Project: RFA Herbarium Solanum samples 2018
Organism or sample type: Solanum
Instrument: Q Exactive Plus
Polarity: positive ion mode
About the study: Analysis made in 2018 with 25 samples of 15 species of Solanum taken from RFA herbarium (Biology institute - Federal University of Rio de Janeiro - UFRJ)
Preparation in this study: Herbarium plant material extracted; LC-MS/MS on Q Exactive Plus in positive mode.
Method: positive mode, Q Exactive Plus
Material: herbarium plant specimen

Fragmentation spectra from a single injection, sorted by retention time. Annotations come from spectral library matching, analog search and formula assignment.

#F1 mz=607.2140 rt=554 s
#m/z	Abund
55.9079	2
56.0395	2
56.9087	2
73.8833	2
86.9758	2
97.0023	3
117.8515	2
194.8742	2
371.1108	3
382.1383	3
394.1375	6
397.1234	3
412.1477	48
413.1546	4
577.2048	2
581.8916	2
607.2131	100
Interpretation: Ion C31H36NaO11+, likely [M+Na]+ of C31H36O11; structure open. Class: 2-arylbenzofuran flavonoids.
Fragment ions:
- m/z 607.2131 precursor
- m/z 577.2048 C30H34NaO10+ loss of CH2O
- m/z 412.1477 C21H25NaO7+•
- m/z 394.1375 C21H23NaO6+•
- m/z 371.1108 C20H19O7+

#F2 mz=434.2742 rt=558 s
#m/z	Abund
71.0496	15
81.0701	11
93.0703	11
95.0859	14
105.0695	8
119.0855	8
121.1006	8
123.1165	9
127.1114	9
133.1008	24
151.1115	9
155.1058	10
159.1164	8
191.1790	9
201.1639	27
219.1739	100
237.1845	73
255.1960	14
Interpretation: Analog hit: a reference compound | CC(=O)CCC1=C(C)C(OC2OC(CO)C(O)C(O)C2O)C(O)CC1(C)C | [M+NH4]+ | delta +28.0313 | +C2H4. That gives C21H36O8 ([M+NH4]+). Treat the relationship as a lead only.
Fragment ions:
- m/z 237.1845 C15H25O2+ loss of C6H15NO6
- m/z 219.1739 C15H23O+
- m/z 201.1639 C15H21+
- m/z 191.1790 C14H23+
- m/z 159.1164 C12H15+
- m/z 151.1115 C10H15O+
- m/z 133.1008 C10H13+
- m/z 127.1114 C8H15O+
- m/z 123.1165 C9H15+
- m/z 121.1006 C9H13+
- m/z 119.0855 C9H11+
- m/z 105.0695 C8H9+
- m/z 95.0859 C7H11+
- m/z 93.0703 C7H9+
- m/z 81.0701 C6H9+
- m/z 71.0496 C4H7O+

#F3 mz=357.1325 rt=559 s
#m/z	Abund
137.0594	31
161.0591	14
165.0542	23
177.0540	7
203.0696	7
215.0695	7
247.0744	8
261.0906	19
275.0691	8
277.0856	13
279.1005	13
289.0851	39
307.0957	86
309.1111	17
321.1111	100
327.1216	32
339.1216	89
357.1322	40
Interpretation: Composition C20H21O6+; not identified further.
Fragment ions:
- m/z 357.1322 precursor
- m/z 339.1216 C20H19O5+ loss of H2O
- m/z 327.1216 C19H19O5+ loss of CH2O
- m/z 321.1111 C20H17O4+ loss of 2 H2O
- m/z 309.1111 C19H17O4+ loss of CH4O2
- m/z 307.0957 C19H15O4+ loss of CH6O2
- m/z 289.0851 C19H13O3+ loss of CH8O3
- m/z 279.1005 C18H15O3+ loss of C2H6O3
- m/z 277.0856 C18H13O3+ loss of C2H8O3
- m/z 275.0691 C18H11O3+ loss of C2H10O3
- m/z 261.0906 C18H13O2+ loss of C2H8O4
- m/z 247.0744 C17H11O2+ loss of C3H10O4
- m/z 215.0695 C13H11O3+ loss of C7H10O3
- m/z 203.0696 C12H11O3+ loss of C8H10O3
- m/z 177.0540 C10H9O3+ loss of C10H12O3
- m/z 165.0542 C9H9O3+ loss of C11H12O3
- m/z 161.0591 C10H9O2+ loss of C10H12O4
- m/z 137.0594 C8H9O2+

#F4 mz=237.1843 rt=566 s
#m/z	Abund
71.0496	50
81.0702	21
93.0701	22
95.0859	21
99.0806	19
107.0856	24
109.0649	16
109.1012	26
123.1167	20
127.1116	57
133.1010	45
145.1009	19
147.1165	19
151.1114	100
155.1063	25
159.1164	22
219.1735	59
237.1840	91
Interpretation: Composition C15H25O2+; not identified further.
Fragment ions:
- m/z 237.1840 precursor
- m/z 219.1735 C15H23O+ loss of H2O
- m/z 159.1164 C12H15+ loss of C3H10O2
- m/z 155.1063 C9H15O2+ loss of C6H10
- m/z 151.1114 C10H15O+ loss of C5H10O
- m/z 147.1165 C11H15+ loss of C4H10O2
- m/z 133.1010 C10H13+ loss of C5H12O2
- m/z 127.1116 C8H15O+ loss of C7H10O
- m/z 123.1167 C9H15+ loss of C6H10O2
- m/z 109.1012 C8H13+ loss of C7H12O2
- m/z 109.0649 C7H9O+ loss of C8H16O
- m/z 107.0856 C8H11+ loss of C7H14O2
- m/z 99.0806 C6H11O+ loss of C9H14O
- m/z 95.0859 C7H11+ loss of C8H14O2
- m/z 93.0701 C7H9+ loss of C8H16O2
- m/z 81.0702 C6H9+ loss of C9H16O2
- m/z 71.0496 C4H7O+ loss of C11H18O

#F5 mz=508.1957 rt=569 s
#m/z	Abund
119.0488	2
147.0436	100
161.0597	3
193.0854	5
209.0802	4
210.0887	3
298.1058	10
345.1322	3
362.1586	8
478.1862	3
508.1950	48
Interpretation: Composition C28H30NO8+; not identified further.
Chance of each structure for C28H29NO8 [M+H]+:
- COc1cc(C2Oc3cc(CCNC(=O)C=Cc4ccc(O)cc4)ccc3OC2CO)cc(OC)c1O (in silico), p=0.07
- COc1cc(C2Oc3ccc(CCNC(=O)C=Cc4ccc(O)cc4)cc3OC2CO)cc(OC)c1O (in silico), p=0.05
- something else, p=0.88
Fragment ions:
- m/z 508.1950 precursor
- m/z 362.1586 C19H24NO6+ loss of C9H6O2
- m/z 298.1058 C17H16NO4+
- m/z 193.0854 C11H13O3+
- m/z 147.0436 C9H7O2+

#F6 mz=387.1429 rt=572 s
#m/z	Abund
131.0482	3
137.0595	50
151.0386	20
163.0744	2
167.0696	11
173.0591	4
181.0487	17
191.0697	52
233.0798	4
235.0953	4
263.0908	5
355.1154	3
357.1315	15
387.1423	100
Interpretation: Composition C21H23O7+; not identified further.
Fragment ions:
- m/z 387.1423 precursor
- m/z 357.1315 C20H21O6+ loss of CH2O
- m/z 263.0908 C14H15O5+ loss of C7H8O2
- m/z 235.0953 C13H15O4+ loss of C8H8O3
- m/z 233.0798 C13H13O4+ loss of C8H10O3
- m/z 191.0697 C11H11O3+ loss of C10H12O4
- m/z 181.0487 C9H9O4+
- m/z 173.0591 C11H9O2+
- m/z 167.0696 C9H11O3+
- m/z 163.0744 C10H11O2+
- m/z 151.0386 C8H7O3+
- m/z 137.0595 C8H9O2+
- m/z 131.0482 C9H7O+

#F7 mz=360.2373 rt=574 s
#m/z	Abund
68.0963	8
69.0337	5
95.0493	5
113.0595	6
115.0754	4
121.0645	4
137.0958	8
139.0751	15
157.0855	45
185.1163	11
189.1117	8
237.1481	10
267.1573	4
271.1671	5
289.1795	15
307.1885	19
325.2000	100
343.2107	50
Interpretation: Composition C18H34NO6+; not identified further.
Fragment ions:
- m/z 343.2107 C18H31O6+ loss of NH3
- m/z 325.2000 C18H29O5+ loss of H2O + NH3
- m/z 289.1795 C18H25O3+ loss of H9NO3
- m/z 189.1117 C9H17O4+ loss of C9H17NO2
- m/z 185.1163 C10H17O3+ loss of C8H17NO3
- m/z 157.0855 C8H13O3+
- m/z 139.0751 C8H11O2+
- m/z 137.0958 C9H13O+
- m/z 121.0645 C8H9O+
- m/z 113.0595 C6H9O2+
- m/z 95.0493 C6H7O+
- m/z 69.0337 C4H5O+

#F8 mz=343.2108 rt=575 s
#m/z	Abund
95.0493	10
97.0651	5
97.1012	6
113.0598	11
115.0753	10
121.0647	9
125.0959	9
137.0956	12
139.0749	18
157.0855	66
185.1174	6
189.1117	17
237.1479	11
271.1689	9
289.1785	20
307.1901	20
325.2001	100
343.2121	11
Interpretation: Composition C18H31O6+; not identified further.
Fragment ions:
- m/z 343.2121 precursor
- m/z 325.2001 C18H29O5+ loss of H2O
- m/z 307.1901 C18H27O4+ loss of 2 H2O
- m/z 289.1785 C18H25O3+ loss of 3 H2O
- m/z 271.1689 C18H23O2+ loss of H8O4
- m/z 237.1479 C14H21O3+ loss of C4H10O3
- m/z 189.1117 C9H17O4+ loss of C9H14O2
- m/z 185.1174 C10H17O3+ loss of C8H14O3
- m/z 157.0855 C8H13O3+ loss of C10H18O3
- m/z 139.0749 C8H11O2+
- m/z 137.0956 C9H13O+
- m/z 125.0959 C8H13O+
- m/z 121.0647 C8H9O+
- m/z 115.0753 C6H11O2+
- m/z 113.0598 C6H9O2+
- m/z 97.1012 C7H13+
- m/z 97.0651 C6H9O+
- m/z 95.0493 C6H7O+

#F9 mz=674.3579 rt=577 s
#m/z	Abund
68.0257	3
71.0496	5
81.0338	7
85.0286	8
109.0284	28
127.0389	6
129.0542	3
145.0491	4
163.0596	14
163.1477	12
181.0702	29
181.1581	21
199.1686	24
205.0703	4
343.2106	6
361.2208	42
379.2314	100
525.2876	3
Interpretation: Ion C29H56NO16+, likely [M+NH4]+ of C29H52O16; structure open.
Fragment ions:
- m/z 379.2314 C18H35O8+
- m/z 361.2208 C18H33O7+
- m/z 343.2106 C18H31O6+
- m/z 205.0703 C8H13O6+
- m/z 199.1686 C12H23O2+
- m/z 181.1581 C12H21O+
- m/z 181.0702 C6H13O6+
- m/z 163.1477 C12H19+
- m/z 163.0596 C6H11O5+
- m/z 127.0389 C6H7O3+
- m/z 109.0284 C6H5O2+
- m/z 85.0286 C4H5O2+
- m/z 81.0338 C5H5O+
- m/z 71.0496 C4H7O+

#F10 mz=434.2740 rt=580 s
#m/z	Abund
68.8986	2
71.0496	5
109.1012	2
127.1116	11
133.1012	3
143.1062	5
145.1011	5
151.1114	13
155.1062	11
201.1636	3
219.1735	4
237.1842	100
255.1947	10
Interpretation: Ion C21H40NO8+, likely [M+NH4]+ of C21H36O8; structure open.
Fragment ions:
- m/z 255.1947 C15H27O3+ loss of C6H13NO5
- m/z 237.1842 C15H25O2+ loss of C6H15NO6
- m/z 219.1735 C15H23O+
- m/z 155.1062 C9H15O2+
- m/z 151.1114 C10H15O+
- m/z 145.1011 C11H13+
- m/z 143.1062 C8H15O2+
- m/z 127.1116 C8H15O+
- m/z 71.0496 C4H7O+

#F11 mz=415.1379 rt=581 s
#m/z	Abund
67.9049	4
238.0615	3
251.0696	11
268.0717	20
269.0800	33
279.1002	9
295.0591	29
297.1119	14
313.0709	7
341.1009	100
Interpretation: Ion formula probably C22H23O8+.
Fragment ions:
- m/z 341.1009 C19H17O6+ loss of C3H6O2
- m/z 313.0709 C17H13O6+ loss of C5H10O2
- m/z 297.1119 C18H17O4+ loss of C4H6O4
- m/z 295.0591 C17H11O5+ loss of C5H12O3
- m/z 279.1002 C18H15O3+ loss of C4H8O5
- m/z 269.0800 C16H13O4+ loss of C6H10O4
- m/z 268.0717 C16H12O4+•
- m/z 251.0696 C16H11O3+ loss of C6H12O5

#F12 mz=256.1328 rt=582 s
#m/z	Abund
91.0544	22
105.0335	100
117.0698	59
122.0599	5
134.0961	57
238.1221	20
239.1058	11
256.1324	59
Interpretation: Ion C16H18NO2+, likely [M+H]+ of C16H17NO2; structure open. Class: Benzene and substituted derivatives.
Chance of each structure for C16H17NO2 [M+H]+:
- N-Benzoyl-L-phenylalaninol, O=C(NC(CO)Cc1ccccc1)c1ccccc1, p=0.42
- something else, p=0.58
Fragment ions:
- m/z 256.1324 precursor
- m/z 239.1058 C16H15O2+ loss of NH3
- m/z 238.1221 C16H16NO+ loss of H2O
- m/z 134.0961 C9H12N+ loss of C7H6O2
- m/z 122.0599 C7H8NO+ loss of C9H10O
- m/z 117.0698 C9H9+ loss of C7H9NO2
- m/z 105.0335 C7H5O+ loss of C9H13NO
- m/z 91.0544 C7H7+ loss of C9H11NO2

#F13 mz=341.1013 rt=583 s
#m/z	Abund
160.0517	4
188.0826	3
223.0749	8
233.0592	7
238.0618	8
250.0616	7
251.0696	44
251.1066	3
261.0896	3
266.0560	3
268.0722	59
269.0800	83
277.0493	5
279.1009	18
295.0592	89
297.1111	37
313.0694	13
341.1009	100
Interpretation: Composition C19H17O6+; not identified further. May be an in-source fragment of F11.
Fragment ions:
- m/z 341.1009 precursor
- m/z 313.0694 C17H13O6+ loss of C2H4
- m/z 297.1111 C18H17O4+ loss of CO2
- m/z 295.0592 C17H11O5+ loss of C2H6O
- m/z 279.1009 C18H15O3+ loss of CH2O3
- m/z 277.0493 C17H9O4+ loss of C2H8O2
- m/z 269.0800 C16H13O4+ loss of C3H4O2
- m/z 268.0722 C16H12O4+•
- m/z 251.0696 C16H11O3+ loss of C3H6O3
- m/z 233.0592 C16H9O2+ loss of C3H8O4
- m/z 223.0749 C15H11O2+ loss of C4H6O4

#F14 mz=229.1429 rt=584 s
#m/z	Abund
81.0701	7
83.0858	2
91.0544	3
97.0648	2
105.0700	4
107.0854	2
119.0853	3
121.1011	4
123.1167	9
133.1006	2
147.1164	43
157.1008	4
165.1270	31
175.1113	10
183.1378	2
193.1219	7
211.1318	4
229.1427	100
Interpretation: [M+H]+ of C12H20O4. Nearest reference: FA 12:2;O2; the fit is partial. Belongs to fatty acid.
Fragment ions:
- m/z 229.1427 precursor
- m/z 193.1219 C12H17O2+ loss of 2 H2O
- m/z 183.1378 C11H19O2+ loss of CH2O2
- m/z 175.1113 C12H15O+ loss of 3 H2O
- m/z 165.1270 C11H17O+ loss of CH2O2 + H2O
- m/z 157.1008 C12H13+ loss of H8O4
- m/z 147.1164 C11H15+ loss of CH6O4
- m/z 133.1006 C10H13+ loss of C2H8O4
- m/z 123.1167 C9H15+ loss of C3H6O4
- m/z 121.1011 C9H13+ loss of C3H8O4
- m/z 119.0853 C9H11+ loss of C3H10O4
- m/z 107.0854 C8H11+ loss of C4H10O4
- m/z 105.0700 C8H9+ loss of C4H12O4
- m/z 97.0648 C6H9O+ loss of C6H12O3
- m/z 91.0544 C7H7+ loss of C5H14O4
- m/z 83.0858 C6H11+ loss of C6H10O4
- m/z 81.0701 C6H9+ loss of C6H12O4

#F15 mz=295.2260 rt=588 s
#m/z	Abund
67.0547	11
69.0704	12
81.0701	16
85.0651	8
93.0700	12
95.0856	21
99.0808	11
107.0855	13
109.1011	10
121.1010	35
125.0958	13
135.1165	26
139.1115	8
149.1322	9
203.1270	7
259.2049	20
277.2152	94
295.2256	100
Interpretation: Composition C18H31O3+; not identified further.
Fragment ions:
- m/z 295.2256 precursor
- m/z 277.2152 C18H29O2+ loss of H2O
- m/z 259.2049 C18H27O+ loss of 2 H2O
- m/z 149.1322 C11H17+ loss of C7H14O3
- m/z 139.1115 C9H15O+ loss of C9H16O2
- m/z 135.1165 C10H15+ loss of C8H16O3
- m/z 125.0958 C8H13O+ loss of C10H18O2
- m/z 121.1010 C9H13+ loss of C9H18O3
- m/z 109.1011 C8H13+ loss of C10H18O3
- m/z 107.0855 C8H11+ loss of C10H20O3
- m/z 99.0808 C6H11O+ loss of C12H20O2
- m/z 95.0856 C7H11+
- m/z 93.0700 C7H9+
- m/z 85.0651 C5H9O+
- m/z 81.0701 C6H9+
- m/z 69.0704 C5H9+
- m/z 67.0547 C5H7+

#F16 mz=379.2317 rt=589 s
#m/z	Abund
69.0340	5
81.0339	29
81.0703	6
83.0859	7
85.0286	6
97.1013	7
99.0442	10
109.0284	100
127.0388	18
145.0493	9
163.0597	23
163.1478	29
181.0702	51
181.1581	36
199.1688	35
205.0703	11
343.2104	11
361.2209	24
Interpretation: Composition C18H35O8+; not identified further.
Fragment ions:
- m/z 361.2209 C18H33O7+ loss of H2O
- m/z 343.2104 C18H31O6+ loss of 2 H2O
- m/z 205.0703 C8H13O6+ loss of C10H22O2
- m/z 199.1688 C12H23O2+ loss of C6H12O6
- m/z 181.1581 C12H21O+ loss of C6H14O7
- m/z 181.0702 C6H13O6+ loss of C12H22O2
- m/z 163.1478 C12H19+
- m/z 163.0597 C6H11O5+
- m/z 145.0493 C6H9O4+
- m/z 127.0388 C6H7O3+
- m/z 109.0284 C6H5O2+
- m/z 99.0442 C5H7O2+
- m/z 97.1013 C7H13+
- m/z 85.0286 C4H5O2+
- m/z 83.0859 C6H11+
- m/z 81.0703 C6H9+
- m/z 81.0339 C5H5O+
- m/z 69.0340 C4H5O+

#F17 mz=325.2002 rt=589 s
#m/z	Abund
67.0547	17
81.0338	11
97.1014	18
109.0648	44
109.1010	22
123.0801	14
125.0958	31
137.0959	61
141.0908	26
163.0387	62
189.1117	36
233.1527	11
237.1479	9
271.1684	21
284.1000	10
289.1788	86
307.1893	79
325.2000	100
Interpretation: Composition C18H29O5+; not identified further.
Fragment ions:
- m/z 325.2000 precursor
- m/z 307.1893 C18H27O4+ loss of H2O
- m/z 289.1788 C18H25O3+ loss of 2 H2O
- m/z 271.1684 C18H23O2+ loss of 3 H2O
- m/z 237.1479 C14H21O3+ loss of C4H8O2
- m/z 233.1527 C15H21O2+ loss of C3H8O3
- m/z 189.1117 C9H17O4+ loss of C9H12O
- m/z 163.0387 C9H7O3+ loss of C9H22O2
- m/z 141.0908 C8H13O2+ loss of C10H16O3
- m/z 137.0959 C9H13O+ loss of C9H16O4
- m/z 125.0958 C8H13O+
- m/z 123.0801 C8H11O+
- m/z 109.1010 C8H13+
- m/z 109.0648 C7H9O+
- m/z 97.1014 C7H13+
- m/z 81.0338 C5H5O+
- m/z 67.0547 C5H7+

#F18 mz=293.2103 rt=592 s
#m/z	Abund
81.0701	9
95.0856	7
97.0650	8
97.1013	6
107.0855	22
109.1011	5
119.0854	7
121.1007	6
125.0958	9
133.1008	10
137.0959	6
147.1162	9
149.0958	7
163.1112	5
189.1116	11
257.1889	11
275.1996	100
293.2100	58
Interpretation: Composition C18H29O3+; not identified further.
Fragment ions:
- m/z 293.2100 precursor
- m/z 275.1996 C18H27O2+ loss of H2O
- m/z 257.1889 C18H25O+ loss of 2 H2O
- m/z 163.1112 C11H15O+ loss of C7H14O2
- m/z 149.0958 C10H13O+ loss of C8H16O2
- m/z 147.1162 C11H15+ loss of C7H14O3
- m/z 137.0959 C9H13O+ loss of C9H16O2
- m/z 133.1008 C10H13+ loss of C8H16O3
- m/z 125.0958 C8H13O+ loss of C10H16O2
- m/z 121.1007 C9H13+ loss of C9H16O3
- m/z 119.0854 C9H11+ loss of C9H18O3
- m/z 109.1011 C8H13+ loss of C10H16O3
- m/z 107.0855 C8H11+ loss of C10H18O3
- m/z 97.1013 C7H13+ loss of C11H16O3
- m/z 97.0650 C6H9O+ loss of C12H20O2
- m/z 95.0856 C7H11+ loss of C11H18O3
- m/z 81.0701 C6H9+

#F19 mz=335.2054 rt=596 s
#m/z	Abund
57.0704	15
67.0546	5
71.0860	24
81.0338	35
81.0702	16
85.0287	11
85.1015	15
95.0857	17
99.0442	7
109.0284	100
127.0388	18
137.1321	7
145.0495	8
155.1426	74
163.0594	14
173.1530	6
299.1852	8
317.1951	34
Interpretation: Composition C16H31O7+; not identified further.
Fragment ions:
- m/z 317.1951 C16H29O6+ loss of H2O
- m/z 299.1852 C16H27O5+ loss of 2 H2O
- m/z 173.1530 C10H21O2+ loss of C6H10O5
- m/z 163.0594 C6H11O5+ loss of C10H20O2
- m/z 155.1426 C10H19O+ loss of C6H12O6
- m/z 145.0495 C6H9O4+ loss of C10H22O3
- m/z 137.1321 C10H17+ loss of C6H14O7
- m/z 127.0388 C6H7O3+
- m/z 109.0284 C6H5O2+
- m/z 99.0442 C5H7O2+
- m/z 95.0857 C7H11+
- m/z 85.1015 C6H13+
- m/z 85.0287 C4H5O2+
- m/z 81.0702 C6H9+
- m/z 81.0338 C5H5O+
- m/z 71.0860 C5H11+
- m/z 67.0546 C5H7+
- m/z 57.0704 C4H9+

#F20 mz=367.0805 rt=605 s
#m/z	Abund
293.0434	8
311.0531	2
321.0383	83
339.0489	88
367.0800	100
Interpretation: Ion C20H15O7+, likely [M+H]+ of C20H14O7; structure open.
Fragment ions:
- m/z 367.0800 precursor
- m/z 339.0489 C18H11O7+ loss of C2H4
- m/z 293.0434 C17H9O5+ loss of C3H6O2
